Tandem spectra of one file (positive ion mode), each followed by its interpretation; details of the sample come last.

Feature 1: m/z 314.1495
155.091 49
204.162 45
209.108 58 C14H13N2+ (C3H7NO3 lost)
223.085 98
237.102 544 C15H13N2O+ (C2H7NO2 lost)
265.097 999 C16H13N2O2+ (CH7NO lost)
279.112 288 C17H15N2O2+ (H2O + NH3 lost)
282.124 144 C16H16N3O2+ (CH4O lost)
284.056 84
291.129 87
Result: Ion formula probably C17H20N3O3+. tR 1.8 min.

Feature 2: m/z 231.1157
83.049 32
101.071 40
127.087 112 C6H11N2O+ (C4H8OS lost)
138.091 35
155.118 203 C8H15N2O+ (C2H4OS lost)
183.113 999 C9H15N2O2+ (CH4S lost)
Result: The ion is C10H19N2O2S+. tR 1.8 min.

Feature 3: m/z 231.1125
56.050 196 C3H6N+ (C10H9NO2 lost)
91.055 999 C7H7+ (C6H8N2O2 lost)
120.081 205 C8H10N+ (C5H5NO2 lost)
137.070 114 C7H9N2O+ (C6H6O lost)
158.096 199 C11H12N+ (C2H3NO2 lost)
175.123 94 C11H15N2+ (C2O2 lost)
186.090 91 C12H12NO+ (CH3NO lost)
203.118 573 C12H15N2O+ (CO lost)
223.086 131
231.113 266 precursor
Result: The ion is C13H15N2O2+. May be an in-source fragment. tR 2.0 min.

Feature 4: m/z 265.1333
91.054 56 C7H7+ (C10H10N2O lost)
93.070 80 C7H9+ (C10H8N2O lost)
121.065 995 C8H9O+ (C9H8N2 lost)
145.076 792 C9H9N2+ (C8H8O lost)
221.941 33
223.091 63
265.133 999 precursor
Result: C17H17N2O+; most likely C17H16N2O as [M+H]+. No structure assigned. tR 2.1 min.
Structure candidates for C17H16N2O [M+H]+, most likely first: 13% Oc1ccc(CCN=Cc2c[nH]c3ccccc23)cc1 (in silico); 87% something else

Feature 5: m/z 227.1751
69.070 33
86.097 999 C5H12N+ (C7H11NO2 lost)
98.096 45 C6H12N+ (C6H11NO2 lost)
114.092 128 C6H12NO+ (C6H11NO lost)
154.159 135 C10H20N+ (C2H3NO2 lost)
182.154 204 C11H20NO+ (CH3NO lost)
199.180 51 C11H23N2O+ (CO lost)
220.744 42
227.176 232 precursor
Result: The ion is C12H23N2O2+. Class: Carboxylic acids and derivatives. tR 2.4 min.

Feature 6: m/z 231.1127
84.045 93 C4H6NO+ (C9H9NO lost)
91.054 241 C7H7+ (C6H8N2O2 lost)
130.065 246 C9H8N+ (C4H7NO2 lost)
131.072 217 C9H9N+•
175.087 191 C10H11N2O+ (C3H4O lost)
186.091 174 C12H12NO+ (CH3NO lost)
203.118 203 C12H15N2O+ (CO lost)
213.101 94
223.094 116
231.112 999 precursor
Result: The ion is C13H15N2O2+. tR 2.5 min.

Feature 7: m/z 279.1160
84.045 58 C4H6NO+ (C10H13NOS lost)
91.055 139 C7H7+ (C7H12N2O2S lost)
120.081 36
130.065 60 C9H8N+ (C5H11NO2S lost)
175.086 162 C10H11N2O+ (C4H8OS lost)
186.091 86 C12H12NO+ (C2H7NOS lost)
203.117 164 C12H15N2O+ (C2H4OS lost)
231.112 999 C13H15N2O2+ (CH4S lost)
Result: C14H19N2O2S+; most likely C14H18N2O2S as [M+H]+. No structure assigned. Class: Carboxylic acids and derivatives. tR 2.5 min.
Structure candidates for C14H18N2O2S [M+H]+, most likely first: 21% 3-benzyl-6-(2-methylsulfanylethyl)piperazine-2,5-dione, CSCCC1NC(=O)C(Cc2ccccc2)NC1=O (in silico); 79% something else

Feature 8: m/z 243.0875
172.087 269 C10H10N3+ (C2HNO2 lost)
174.102 10
190.097 11
198.066 46 C11H8N3O+ (CH3NO lost)
200.082 59 C11H10N3O+ (HNCO lost)
216.077 267 C11H10N3O2+ (HCN lost)
218.092 12
243.087 999 precursor
Result: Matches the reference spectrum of lumichrome. Formula C12H10N4O2, ion [M+H]+, structure Cc1cc2nc3nc(O)nc(O)c3nc2cc1C. tR 2.5 min.

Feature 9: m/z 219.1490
72.081 224 C4H10N+ (C9H9NO lost)
83.080 39
94.947 38
119.085 61 C9H11+ (C4H8N2O lost)
120.081 512 C8H10N+ (C5H9NO lost)
155.819 41
174.128 999 C12H16N+ (CH3NO lost)
201.164 43
203.143 313
219.150 117 precursor
Result: The ion is C13H19N2O+. Class: Carboxylic acids and derivatives. tR 2.6 min.
Structure candidates, most likely first: 14% 3-benzyl-6,6-dimethylpiperazin-2-one, CC1(C)CNC(Cc2ccccc2)C(=O)N1 as [M+H]+; 4% 2-[(2-hydroxy-2-phenylethyl)amino]-3-methylbutanamide, CC(C)C(NCC(O)c1ccccc1)C(N)=O as [M+H-H2O]+; 82% something else

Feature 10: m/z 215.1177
74.097 116
80.049 22 C5H6N+ (C8H9NO lost)
83.086 27 C6H11+ (C7H4N2O lost)
97.101 34
116.053 21
121.076 99 C7H9N2+ (C6H6O lost)
125.096 19
139.087 189 C7H11N2O+ (C6H4 lost)
141.000 20
215.117 999 precursor
Result: C13H15N2O+; most likely C13H14N2O as [M+H]+. No structure assigned. tR 2.6 min.
Structure candidates for C13H14N2O [M+H]+, most likely first: 11% 4-[(5,6-dimethylpyrazin-2-yl)methyl]phenol, Cc1ncc(Cc2ccc(O)cc2)nc1C; 5% Cc1cnc(C)c(Cc2ccc(O)cc2)n1 (in silico); 84% something else

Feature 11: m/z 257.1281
82.066 243 C5H8N+ (C10H9NO2 lost)
91.055 296 C7H7+ (C8H10N2O2 lost)
138.079 248 C7H10N2O+•
166.073 130 C8H10N2O2+•
174.127 75
201.138 422 C13H17N2+ (C2O2 lost)
212.106 56
222.136 57
229.133 999 C14H17N2O+ (CO lost)
257.129 313 precursor
Result: The ion is C15H17N2O2+. Class: Carboxylic acids and derivatives. tR 2.7 min.

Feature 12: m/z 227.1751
69.070 43 C5H9+ (C7H14N2O2 lost)
86.097 999 C5H12N+ (C7H11NO2 lost)
98.097 32
114.091 135 C6H12NO+ (C6H11NO lost)
154.159 235 C10H20N+ (C2H3NO2 lost)
182.154 151 C11H20NO+ (CH3NO lost)
199.180 128 C11H23N2O+ (CO lost)
227.175 272 precursor
Result: The ion is C12H23N2O2+. tR 2.8 min.

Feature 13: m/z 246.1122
80.050 67 C5H6N+ (C9H10O3 lost)
93.070 34
107.050 87 C7H7O+ (C7H9NO2 lost)
108.044 38
121.065 999 C8H9O+ (C6H7NO2 lost)
133.065 98 C9H9O+ (C5H7NO2 lost)
188.107 70 C12H14NO+ (C2H2O2 lost)
200.107 355 C13H14NO+ (CH2O2 lost)
221.252 48
228.102 570 C14H14NO2+ (H2O lost)
Result: The ion is C14H16NO3+. tR 2.8 min.

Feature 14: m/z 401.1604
74.097 225
172.040 82 C10H6NO2+
183.091 98 C12H11N2+
195.091 294 C13H11N2+
219.881 120
303.332 80
338.129 389 C22H16N3O+ (CH5NO2 lost)
340.142 130
366.122 255
384.134 999 C23H18N3O3+ (NH3 lost)
Result: The ion is C23H21N4O3+. tR 2.9 min.

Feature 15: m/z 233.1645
86.097 361 C5H12N+ (C9H9NO lost)
91.014 36
105.070 365 C8H9+ (C6H12N2O lost)
120.081 739 C8H10N+ (C6H11NO lost)
132.081 150 C9H10N+ (C5H11NO lost)
146.096 62 C10H12N+ (C4H9NO lost)
188.143 999 C13H18N+ (CH3NO lost)
222.747 80
223.098 48
233.165 147 precursor
Result: The ion is C14H21N2O+. Class: Carboxylic acids and derivatives. tR 2.9 min.

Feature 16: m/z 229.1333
77.094 19
86.887 21
107.049 179 C7H7O+ (C7H10N2 lost)
109.077 24
122.084 295 C7H10N2+•
123.092 223 C7H11N2+ (C7H6O lost)
222.815 20
222.870 27
229.133 999 precursor
Result: C14H17N2O+; most likely C14H16N2O as [M+H]+. No structure assigned. tR 3.0 min.

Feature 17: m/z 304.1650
58.066 54 C3H8N+
85.040 208 C3H5N2O+
94.065 103 C6H8N+
113.034 197 C4H5N2O2+ (C12H17NO lost)
113.107 212 C6H13N2+ (C10H9NO3 lost)
141.102 999 C7H13N2O+ (C9H9NO2 lost)
169.097 521 C8H13N2O2+ (C8H9NO lost)
174.055 148 C10H8NO2+ (C6H14N2O lost)
211.107 910 C10H15N2O3+ (C6H7N lost)
221.168 79
Result: C16H22N3O3+; most likely C16H21N3O3 as [M+H]+. No structure assigned. Class: Carboxylic acids and derivatives. tR 3.0 min.
Structure candidates for C16H21N3O3 [M+H]+, most likely first: 16% CC(C)CC1NC(=O)C(CC(=O)Nc2ccccc2)NC1=O (in silico); 84% something else

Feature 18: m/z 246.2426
57.071 41 C4H9+ (C10H23NO2 lost)
70.066 84
88.076 126
100.075 33
102.091 32
106.086 115
219.800 43
219.826 61
228.232 91 C14H30NO+ (H2O lost)
246.243 999 precursor
Result: The ion is C14H32NO2+. tR 3.2 min.

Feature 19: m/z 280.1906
57.070 83 C4H9+
70.066 156 C4H8N+
95.050 61 C6H7O+ (C10H19NO2 lost)
138.055 91 C7H8NO2+ (C9H18O lost)
154.086 368 C8H12NO2+ (C8H14O lost)
169.122 69 C10H17O2+ (C6H9NO lost)
235.169 172 C15H23O2+ (CH3NO lost)
262.180 47 C16H24NO2+ (H2O lost)
263.164 999 C16H23O3+ (NH3 lost)
280.190 445 precursor
Result: The ion is C16H26NO3+. tR 3.3 min.

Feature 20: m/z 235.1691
50.073 39
57.071 348 C4H9+ (C11H14O2 lost)
61.009 36
108.914 37
152.919 43
179.107 424 C11H15O2+ (C4H8 lost)
223.092 79
235.169 999 precursor
Result: C15H23O2+; most likely C15H22O2 as [M+H]+. No structure assigned. tR 3.4 min.
Structure candidates for C15H22O2 [M+H]+, most likely first: 41% 3,5-Ditert-butyl-4-hydroxybenzaldehyde, CC(C)(C)c1cc(C=O)cc(C(C)(C)C)c1O; 7% 3,5-Di-tert-butylsalicylaldehyde, CC(C)(C)c1cc(C=O)c(O)c(C(C)(C)C)c1; 52% something else

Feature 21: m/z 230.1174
80.050 57 C5H6N+ (C9H10O2 lost)
105.070 999 C8H9+ (C6H7NO2 lost)
117.070 72 C9H9+ (C5H7NO2 lost)
131.049 43 C9H7O+ (C5H9NO lost)
169.088 31
172.111 235 C12H14N+ (C2H2O2 lost)
184.112 534 C13H14N+ (CH2O2 lost)
212.107 426 C14H14NO+ (H2O lost)
230.117 64 precursor
Result: C14H16NO2+; most likely C14H15NO2 as [M+H]+. No structure assigned. tR 3.7 min.
Structure candidates for C14H15NO2 [M+H]+, most likely first: 30% Ganodine, O=Cc1ccc(CO)n1CCc1ccccc1; 6% O=C(CO)c1cccn1CCc1ccccc1 (in silico); 64% something else

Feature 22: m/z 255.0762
181.076 110 C12H9N2+ (C2H2O3 lost)
222.168 32
227.081 999 C13H11N2O2+ (CO lost)
255.076 469 precursor
Result: C14H11N2O3+; most likely C14H10N2O3 as [M+H]+. No structure assigned. tR 3.8 min.

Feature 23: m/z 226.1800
69.070 362 C5H9+ (C8H15NO2 lost)
81.070 594 C6H9+ (C7H15NO2 lost)
83.086 788 C6H11+ (C7H13NO2 lost)
95.086 549 C7H11+ (C6H13NO2 lost)
97.102 428 C7H13+ (C6H11NO2 lost)
107.086 393 C8H11+ (C5H13NO2 lost)
121.101 331 C9H13+ (C4H11NO2 lost)
163.148 481 C12H19+ (CH5NO2 lost)
180.174 999 C12H22N+ (CH2O2 lost)
226.180 849 precursor
Result: The ion is C13H24NO2+. tR 3.8 min.
Structure candidates, most likely first: 9% 13-amino-13-oxotridecanoic acid, NC(=O)CCCCCCCCCCCC(=O)O as [M+H-H2O]+ (in silico); 3% azacyclotetradecane-2,14-dione, O=C1CCCCCCCCCCCC(=O)N1 as [M+H]+; 3% 12-(methylamino)-12-oxododecanoic acid, CNC(=O)CCCCCCCCCCC(=O)O as [M+H-H2O]+; 85% something else

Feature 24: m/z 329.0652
169.064 125 C12H9O+ (C5H4O6 lost)
197.060 251 C13H9O2+ (C4H4O5 lost)
223.085 52
225.055 45 C14H9O3+ (C3H4O4 lost)
227.069 67
253.049 59 C15H9O4+ (C2H4O3 lost)
255.064 147 C15H11O4+ (C2H2O3 lost)
283.059 999 C16H11O5+ (CH2O2 lost)
296.031 342
311.054 192 C17H11O6+ (H2O lost)
Result: C17H13O7+; most likely C17H12O7 as [M+H]+. No structure assigned. tR 3.9 min.

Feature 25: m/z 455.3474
74.061 72 C3H8NO+
98.060 56 C5H8NO+
136.112 120 C9H14N+
164.107 478 C10H14NO+
182.117 88 C10H16NO2+
200.128 149 C10H18NO3+
223.090 73
255.170 402 C13H23N2O3+
256.227 145 C15H30NO2+ (C10H17NO3 lost)
455.348 999 precursor
Result: The ion is C25H47N2O5+. tR 4.0 min.

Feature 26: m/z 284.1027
50.914 58
59.983 54
185.071 920 C11H9N2O+ (C4H5NO2 lost)
213.066 828 C12H9N2O2+ (C3H5NO lost)
238.097 999 C14H12N3O+ (CH2O2 lost)
269.977 84
284.103 274 precursor
Result: C15H14N3O3+; most likely C15H13N3O3 as [M+H]+. No structure assigned. tR 4.0 min.
Structure candidates for C15H13N3O3 [M+H]+, most likely first: 29% 2-(9H-pyrido[3,4-b]indole-3-carbonylamino)propanoic acid, CC(NC(=O)c1cc2c(cn1)[nH]c1ccccc12)C(=O)O; 15% CC(NC(=O)c1nccc2c1[nH]c1ccccc12)C(=O)O (in silico); 56% something else

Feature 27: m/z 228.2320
55.055 79 C4H7+ (C10H23NO lost)
67.055 96 C5H7+ (C9H23NO lost)
69.070 71 C5H9+ (C9H21NO lost)
81.070 151 C6H9+ (C8H21NO lost)
83.086 109 C6H11+ (C8H19NO lost)
95.086 337 C7H11+ (C7H19NO lost)
109.101 161 C8H13+ (C6H17NO lost)
144.044 132
175.148 111
228.232 999 precursor
Result: The ion is C14H30NO+. tR 4.1 min.

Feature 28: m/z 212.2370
55.055 542 C4H7+ (C10H23N lost)
57.070 208 C4H9+ (C10H21N lost)
69.070 999 C5H9+ (C9H21N lost)
71.086 107 C5H11+ (C9H19N lost)
83.086 598 C6H11+ (C8H19N lost)
97.101 299 C7H13+ (C7H17N lost)
111.117 67 C8H15+ (C6H15N lost)
212.237 774 precursor
Result: The ion is C14H30N+. tR 4.2 min.

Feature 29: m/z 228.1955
55.055 268 C4H7+ (C9H19NO2 lost)
67.055 455 C5H7+ (C8H19NO2 lost)
69.070 208 C5H9+ (C8H17NO2 lost)
81.070 546 C6H9+ (C7H17NO2 lost)
83.086 367 C6H11+ (C7H15NO2 lost)
95.086 999 C7H11+ (C6H15NO2 lost)
97.101 217 C7H13+ (C6H13NO2 lost)
109.101 590 C8H13+ (C5H13NO2 lost)
133.101 170 C10H13+ (C3H13NO2 lost)
175.148 361 C13H19+ (2 H2O + NH3 lost)
Result: The ion is C13H26NO2+. tR 4.2 min.

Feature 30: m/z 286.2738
57.070 43 C4H9+
71.086 43 C5H11+
86.060 138 C4H8NO+
100.076 249 C5H10NO+ (C12H26O lost)
118.086 33
268.263 999 C17H34NO+ (H2O lost)
286.274 293 precursor
Result: C17H36NO2+; most likely C17H35NO2 as [M+H]+. No structure assigned. tR 4.3 min.

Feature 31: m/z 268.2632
57.070 80 C4H9+
69.013 52
70.066 894 C4H8N+ (C13H26O lost)
86.060 115 C4H8NO+ (C13H26 lost)
100.076 285 C5H10NO+ (C12H24 lost)
101.114 54
183.019 59
223.097 125
268.263 999 precursor
Result: The ion is C17H34NO+. tR 4.3 min.

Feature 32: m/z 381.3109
98.060 322 C5H8NO+
136.112 67 C9H14N+
154.123 57 C9H16NO+
164.107 195 C10H14NO+
181.133 268 C10H17N2O+
182.118 60 C10H16NO2+ (C12H25NO lost)
182.190 666 C12H24N+ (C10H17NO3 lost)
200.128 126 C10H18NO3+ (C12H23N lost)
363.300 100 C22H39N2O2+ (H2O lost)
381.311 999 precursor
Result: C22H41N2O3+; most likely C22H40N2O3 as [M+H]+. No structure assigned. tR 4.3 min.
Structure candidates for C22H40N2O3 [M+H]+, most likely first: 29% CC1(C)CC2(CC(C)(C)N1O)OC1(CCCCCCCCCCC1)NC2=O; 4% CC1(C)CC2(CC(C)(CO)N1)OC1(CCCCCCCCCCC1)NC2=O (in silico); 67% something else

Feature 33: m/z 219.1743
57.070 29 C4H9+ (C11H14O lost)
69.034 32 C4H5O+ (C11H18 lost)
109.101 37 C8H13+ (C7H10O lost)
119.086 49 C9H11+ (C6H12O lost)
145.102 33 C11H13+ (C4H10O lost)
163.075 33
177.126 28 C12H17O+ (C3H6 lost)
201.165 43 C15H21+ (H2O lost)
203.144 205 C14H19O+ (CH4 lost)
219.174 999 precursor
Result: The ion is C15H23O+. tR 4.3 min.

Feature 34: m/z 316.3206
57.071 130 C4H9+
70.066 95
71.086 84 C5H11+
85.102 52 C6H13+
88.076 240
106.086 426
298.310 18 C19H40NO+ (H2O lost)
316.321 999 precursor
Result: The ion is C19H42NO2+. tR 4.6 min.

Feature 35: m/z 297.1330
69.034 41 C4H5O+
81.034 51 C5H5O+
83.050 31
91.058 45
107.086 32
133.065 999 C9H9O+ (C6H12O5 lost)
151.075 32
219.054 61
266.998 51
283.029 137
Result: C15H21O6+; most likely C15H20O6 as [M+H]+. No structure assigned. Class: Benzene and substituted derivatives. tR 4.6 min.

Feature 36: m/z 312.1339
185.071 497 C11H9N2O+ (C6H9NO2 lost)
213.065 287 C12H9N2O2+ (C5H9NO lost)
248.118 144 C16H14N3+ (CH2O2 + H2O lost)
266.128 999 C16H16N3O+ (CH2O2 lost)
266.161 44
312.133 165 precursor
Result: C17H18N3O3+; most likely C17H17N3O3 as [M+H]+. No structure assigned. tR 4.7 min.
Structure candidates for C17H17N3O3 [M+H]+, most likely first: 31% CC(C)C(NC(=O)c1cc2c(cn1)[nH]c1ccccc12)C(=O)O; 9% CC(C)C(NC(=O)c1nccc2c1[nH]c1ccccc12)C(=O)O (in silico); 60% something else

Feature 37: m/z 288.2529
70.066 120 C4H8N+
71.086 45 C5H11+
88.076 645 C4H10NO+
106.086 999 C4H12NO2+ (C12H22O lost)
125.042 42
156.810 37
223.094 71
227.200 240 C14H27O2+ (C2H7NO lost)
Result: Lauryl diethanolamide, CCCCCCCCCCCC(=O)N(CCO)CCO or a close isomer (C16H33NO3, [M+H]+). tR 4.9 min.
Structure candidates for C16H33NO3 [M+H]+, most likely first: 16% Lauryl diethanolamide, CCCCCCCCCCCC(=O)N(CCO)CCO; 84% something else

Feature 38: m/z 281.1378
57.034 219 C3H5O+
61.029 160 C2H5O2+
69.034 530 C4H5O+
73.047 158
83.050 158 C5H7O+ (C10H14O4 lost)
85.029 219 C4H5O2+ (C11H16O3 lost)
91.058 219
107.086 709 C8H11+ (C7H10O5 lost)
135.080 999 C9H11O+ (C6H10O4 lost)
266.998 458
Result: The ion is C15H21O5+. tR 4.9 min.
Structure candidates, most likely first: 8% Cc1ccc(C2OC(CO)C(O)C(C(O)CO)O2)cc1C as [M+H-H2O]+; 4% Cc1ccc(C2OCC3OCC(O)C(O)C3O2)cc1C as [M+H]+ (in silico); 88% something else

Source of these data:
Sample origin: Pseudomonas donghuensis
Acquired on: Q Exactive HF
Study design: Non-targeted metabolomics compares Pseudomonas donghuensis SVBP6 wild type with a mutant strain, sampled at different growth phases, to find a fungistatic metabolite. Medium-only controls and blanks are included.
Strain: SVBP6
Genotype: wild type
Project: Pseudomonas donghuensis - fungistatic metabolite - Kinetic profile
Keywords: Natural compounds, rhizobacteria, Membrane protein
Repository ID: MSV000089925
